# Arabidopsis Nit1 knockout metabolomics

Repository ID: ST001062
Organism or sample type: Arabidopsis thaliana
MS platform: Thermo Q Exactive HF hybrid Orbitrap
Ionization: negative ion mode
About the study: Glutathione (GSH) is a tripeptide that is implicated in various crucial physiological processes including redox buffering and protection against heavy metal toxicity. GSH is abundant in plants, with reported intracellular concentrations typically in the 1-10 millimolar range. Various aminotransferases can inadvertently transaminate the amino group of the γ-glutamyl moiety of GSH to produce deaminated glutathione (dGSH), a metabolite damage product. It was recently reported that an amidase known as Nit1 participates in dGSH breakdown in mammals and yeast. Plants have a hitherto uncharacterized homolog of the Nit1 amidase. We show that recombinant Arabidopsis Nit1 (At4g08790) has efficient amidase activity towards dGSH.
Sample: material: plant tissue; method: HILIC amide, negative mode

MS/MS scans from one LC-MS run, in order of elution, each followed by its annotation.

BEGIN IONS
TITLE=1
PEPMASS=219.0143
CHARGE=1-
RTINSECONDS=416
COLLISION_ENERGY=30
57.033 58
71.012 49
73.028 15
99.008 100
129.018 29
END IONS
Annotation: The ion is C7H7O8-. Estimated probability 0.98.
Assigned peaks: 57.033 C3H5O-; 71.012 C3H3O2-; 73.028 C3H5O2-; 99.008 C4H3O3-; 129.018 C5H5O4-

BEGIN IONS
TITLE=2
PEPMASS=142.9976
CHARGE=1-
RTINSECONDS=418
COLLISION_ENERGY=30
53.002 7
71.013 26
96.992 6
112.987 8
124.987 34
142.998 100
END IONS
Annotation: The ion is C5H3O5-. Estimated probability 0.91.
Assigned peaks: 53.002 C3HO-; 71.013 C3H3O2-; 96.992 C4HO3-; 112.987 C4HO4-; 142.998 C5H3O5- precursor

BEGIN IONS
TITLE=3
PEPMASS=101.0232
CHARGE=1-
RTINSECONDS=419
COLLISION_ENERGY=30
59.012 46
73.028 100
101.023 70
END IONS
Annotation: The ion is C4H5O3-. Estimated probability 0.91.
Assigned peaks: 59.012 C2H3O2-; 73.028 C3H5O2-; 101.023 C4H5O3- precursor

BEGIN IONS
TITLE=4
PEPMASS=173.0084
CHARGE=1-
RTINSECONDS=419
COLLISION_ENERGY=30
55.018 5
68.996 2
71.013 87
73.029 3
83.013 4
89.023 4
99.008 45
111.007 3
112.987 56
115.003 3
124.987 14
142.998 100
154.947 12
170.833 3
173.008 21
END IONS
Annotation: [M-H]- of Dehydroascorbic acid (C6H6O6); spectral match. C(O)(CO)C1OC(=O)C(=O)C1=O.
Assigned peaks: 55.018 C3H3O-; 68.996 C3HO2-; 71.013 C3H3O2-; 73.029 C3H5O2-; 83.013 C4H3O2-; 99.008 C4H3O3-; 111.007 C5H3O3-; 112.987 C4HO4- (piece *C1OC(=O)C(=O)C1=O); 115.003 C4H3O4-; 142.998 C5H3O5-; 173.008 C6H5O6- precursor

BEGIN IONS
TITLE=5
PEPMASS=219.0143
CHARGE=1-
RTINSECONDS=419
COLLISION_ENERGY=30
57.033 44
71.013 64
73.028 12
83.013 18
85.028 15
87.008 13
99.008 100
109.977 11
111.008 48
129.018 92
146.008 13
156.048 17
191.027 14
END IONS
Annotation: The ion is C7H7O8-. Estimated probability 0.99.
Assigned peaks: 57.033 C3H5O-; 71.013 C3H3O2-; 73.028 C3H5O2-; 83.013 C4H3O2-; 85.028 C4H5O2-; 87.008 C3H3O3-; 99.008 C4H3O3-; 111.008 C5H3O3-; 129.018 C5H5O4-

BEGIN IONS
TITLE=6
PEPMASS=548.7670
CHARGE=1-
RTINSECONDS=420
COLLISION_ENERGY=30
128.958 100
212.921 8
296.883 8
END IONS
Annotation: Unassigned.

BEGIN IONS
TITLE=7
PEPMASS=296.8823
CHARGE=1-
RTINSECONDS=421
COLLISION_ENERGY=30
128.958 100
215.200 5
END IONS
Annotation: No annotation.

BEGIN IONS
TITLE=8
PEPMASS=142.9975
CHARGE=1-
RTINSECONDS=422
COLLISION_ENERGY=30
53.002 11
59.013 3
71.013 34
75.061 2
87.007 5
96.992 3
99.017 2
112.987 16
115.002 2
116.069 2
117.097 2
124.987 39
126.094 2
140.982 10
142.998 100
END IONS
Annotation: The ion is C5H3O5-. Estimated probability 1.00.
Assigned peaks: 53.002 C3HO-; 59.013 C2H3O2-; 71.013 C3H3O2-; 87.007 C3H3O3-; 96.992 C4HO3-; 112.987 C4HO4-; 115.002 C4H3O4-; 142.998 C5H3O5- precursor

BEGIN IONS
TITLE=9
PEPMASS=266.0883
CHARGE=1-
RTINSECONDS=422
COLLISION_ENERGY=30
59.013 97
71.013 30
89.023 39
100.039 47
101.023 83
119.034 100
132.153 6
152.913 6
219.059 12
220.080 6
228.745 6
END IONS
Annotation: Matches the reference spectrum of N-acetylglucosamine. Formula C8H15NO6, ion [M+HCOO]-, structure CC(O)=NC1C(O)OC(CO)C(O)C1O. The spectrum does not separate it from N-Acetyl-D-Mannosamine (CC(O)=NC(C=O)C(O)C(O)C(O)CO).
Assigned peaks: 59.013 C2H3O2-; 71.013 C3H3O2-; 89.023 C3H5O3-; 100.039 C4H6NO2-; 101.023 C4H5O3-; 119.034 C4H7O4-

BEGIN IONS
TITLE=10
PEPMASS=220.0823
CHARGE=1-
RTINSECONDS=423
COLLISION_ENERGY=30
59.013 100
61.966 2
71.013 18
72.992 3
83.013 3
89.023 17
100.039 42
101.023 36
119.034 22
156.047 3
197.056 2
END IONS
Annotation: Neutral formula C8H15NO6 ([M-H]-); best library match N-acetylglucosamine, SMILES CC(O)=NC1C(O)OC(CO)C(O)C1O. Ambiguous: N-Acetyl-D-Mannosamine (CC(O)=NC(C=O)C(O)C(O)C(O)CO) fits too.
Assigned peaks: 59.013 C2H3O2-; 71.013 C3H3O2-; 72.992 C2HO3-; 83.013 C4H3O2-; 89.023 C3H5O3-; 100.039 C4H6NO2-; 101.023 C4H5O3-; 119.034 C4H7O4-

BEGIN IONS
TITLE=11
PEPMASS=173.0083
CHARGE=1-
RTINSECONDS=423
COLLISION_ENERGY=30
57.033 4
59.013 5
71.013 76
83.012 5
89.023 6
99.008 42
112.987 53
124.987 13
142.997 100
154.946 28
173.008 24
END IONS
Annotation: Level 2: Dehydroascorbic acid | C6H6O6 | [M-H]- | O=C1C(=O)OC(C(O)CO)C1=O.
Assigned peaks: 57.033 C3H5O-; 59.013 C2H3O2- acetate or sugar cross-ring ion; 71.013 C3H3O2-; 83.012 C4H3O2-; 99.008 C4H3O3-; 112.987 C4HO4- (piece *C1OC(=O)C(=O)C1=O); 142.997 C5H3O5-; 173.008 C6H5O6- precursor

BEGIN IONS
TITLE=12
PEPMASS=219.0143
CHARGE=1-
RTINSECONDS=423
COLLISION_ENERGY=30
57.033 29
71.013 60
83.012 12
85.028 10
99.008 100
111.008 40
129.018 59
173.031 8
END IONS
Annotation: The ion is C7H7O8-. Estimated probability 0.99.
Assigned peaks: 57.033 C3H5O-; 71.013 C3H3O2-; 83.012 C4H3O2-; 85.028 C4H5O2-; 99.008 C4H3O3-; 111.008 C5H3O3-; 129.018 C5H5O4-

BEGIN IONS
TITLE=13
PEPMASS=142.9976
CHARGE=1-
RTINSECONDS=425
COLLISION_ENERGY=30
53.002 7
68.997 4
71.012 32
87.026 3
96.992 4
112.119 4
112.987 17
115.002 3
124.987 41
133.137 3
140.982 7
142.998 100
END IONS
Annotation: The ion is C5H3O5-. Estimated probability 1.00.
Assigned peaks: 53.002 C3HO-; 68.997 C3HO2-; 71.012 C3H3O2-; 96.992 C4HO3-; 112.987 C4HO4-; 115.002 C4H3O4-; 142.998 C5H3O5- precursor

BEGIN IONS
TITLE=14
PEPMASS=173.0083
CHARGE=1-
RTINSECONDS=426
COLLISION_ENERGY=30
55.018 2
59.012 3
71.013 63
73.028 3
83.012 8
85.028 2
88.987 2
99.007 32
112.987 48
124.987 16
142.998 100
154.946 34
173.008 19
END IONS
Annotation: C6H6O6, seen as [M-H]-. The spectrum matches Dehydroascorbic acid, O=C1OC(C(O)CO)C(=O)C1=O (MSI level 2).
Assigned peaks: 55.018 C3H3O-; 59.012 C2H3O2- acetate or sugar cross-ring ion; 71.013 C3H3O2-; 73.028 C3H5O2-; 83.012 C4H3O2-; 85.028 C4H5O2-; 99.007 C4H3O3-; 112.987 C4HO4- (piece *C1OC(=O)C(=O)C1=O); 142.998 C5H3O5-; 173.008 C6H5O6- precursor

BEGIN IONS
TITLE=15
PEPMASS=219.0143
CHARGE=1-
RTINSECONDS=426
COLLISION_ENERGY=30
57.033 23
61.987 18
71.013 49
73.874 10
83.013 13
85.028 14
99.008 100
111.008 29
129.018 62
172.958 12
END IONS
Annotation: The ion is C7H7O8-. Estimated probability 0.99.
Assigned peaks: 57.033 C3H5O-; 71.013 C3H3O2-; 83.013 C4H3O2-; 85.028 C4H5O2-; 99.008 C4H3O3-; 111.008 C5H3O3-; 129.018 C5H5O4-

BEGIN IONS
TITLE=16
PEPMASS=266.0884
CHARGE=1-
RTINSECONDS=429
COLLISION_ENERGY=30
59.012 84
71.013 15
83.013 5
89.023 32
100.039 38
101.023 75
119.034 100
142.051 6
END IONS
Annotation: [M+HCOO]- of N-acetylglucosamine (C8H15NO6); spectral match. CC(O)=NC1C(O)OC(CO)C(O)C1O The spectrum does not separate it from N-Acetyl-D-Mannosamine (CC(O)=NC(C=O)C(O)C(O)C(O)CO).
Assigned peaks: 59.012 C2H3O2-; 71.013 C3H3O2-; 83.013 C4H3O2-; 89.023 C3H5O3-; 100.039 C4H6NO2-; 101.023 C4H5O3-; 119.034 C4H7O4-; 142.051 C6H8NO3-

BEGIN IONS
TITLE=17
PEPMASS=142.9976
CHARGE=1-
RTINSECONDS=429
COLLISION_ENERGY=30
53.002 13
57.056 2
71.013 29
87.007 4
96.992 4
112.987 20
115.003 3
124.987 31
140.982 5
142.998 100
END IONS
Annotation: The ion is C5H3O5-. Estimated probability 1.00.
Assigned peaks: 53.002 C3HO-; 71.013 C3H3O2-; 87.007 C3H3O3-; 96.992 C4HO3-; 112.987 C4HO4-; 115.003 C4H3O4-; 142.998 C5H3O5- precursor

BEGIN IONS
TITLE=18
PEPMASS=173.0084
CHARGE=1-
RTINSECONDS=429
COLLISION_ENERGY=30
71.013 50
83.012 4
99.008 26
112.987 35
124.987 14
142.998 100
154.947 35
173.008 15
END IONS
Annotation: Neutral formula C6H6O6 ([M-H]-); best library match Dehydroascorbic acid, SMILES O=C1OC(C(O)CO)C(=O)C1=O.
Assigned peaks: 71.013 C3H3O2-; 83.012 C4H3O2-; 99.008 C4H3O3-; 112.987 C4HO4- (piece *C1OC(=O)C(=O)C1=O); 142.998 C5H3O5-; 173.008 C6H5O6- precursor

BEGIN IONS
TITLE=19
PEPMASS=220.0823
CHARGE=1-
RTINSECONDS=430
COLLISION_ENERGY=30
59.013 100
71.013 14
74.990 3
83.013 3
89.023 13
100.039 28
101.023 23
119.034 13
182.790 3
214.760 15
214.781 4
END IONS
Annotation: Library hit: N-acetylglucosamine; C8H15NO6; [M-H]-; CC(O)=NC1C(O)OC(CO)C(O)C1O. The spectrum does not separate it from N-Acetyl-D-Mannosamine (CC(O)=NC(C=O)C(O)C(O)C(O)CO).
Assigned peaks: 59.013 C2H3O2-; 71.013 C3H3O2-; 83.013 C4H3O2-; 89.023 C3H5O3-; 100.039 C4H6NO2-; 101.023 C4H5O3-; 119.034 C4H7O4-

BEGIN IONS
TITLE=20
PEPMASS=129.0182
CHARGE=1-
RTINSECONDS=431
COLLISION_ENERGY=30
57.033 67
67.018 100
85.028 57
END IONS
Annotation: The ion is C5H5O4-. Estimated probability 1.00.
Assigned peaks: 57.033 C3H5O-; 67.018 C4H3O-; 85.028 C4H5O2-
